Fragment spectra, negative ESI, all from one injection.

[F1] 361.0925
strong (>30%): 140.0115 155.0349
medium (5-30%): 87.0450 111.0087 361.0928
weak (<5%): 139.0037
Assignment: Main product ions: 155.0349 C7H7O4-, 111.0087 C5H3O3-, 87.0450 C4H7O2-. Ion C18H17O8-, likely [M-H]- of C18H18O8; structure open. Confidence 0.92. Collision energy 27.5.

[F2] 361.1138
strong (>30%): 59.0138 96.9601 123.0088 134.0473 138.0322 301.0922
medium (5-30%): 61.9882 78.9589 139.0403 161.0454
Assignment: Main product ions: 161.0454 C6H9O5-, 139.0403 C7H7O3-, 59.0138 C2H3O2-. Composition C15H21O10-; not identified further. Confidence 1.00. Collision energy 27.5.

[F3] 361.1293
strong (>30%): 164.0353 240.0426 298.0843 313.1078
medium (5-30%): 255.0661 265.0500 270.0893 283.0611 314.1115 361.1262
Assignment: Peaks explained: 313.1078 C18H17O5-, 283.0611 C16H11O5-, 255.0661 C15H11O4-. Ion C19H21O7-, likely [M-H]- of C19H22O7; structure open. Confidence 0.94. Collision energy 27.5.

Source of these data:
Source given for the study: Bassia scoparia
Acquired on: Q Exactive
Title: Reference metabolome of Bassia scoparia, several tissues, redundant spectra removed
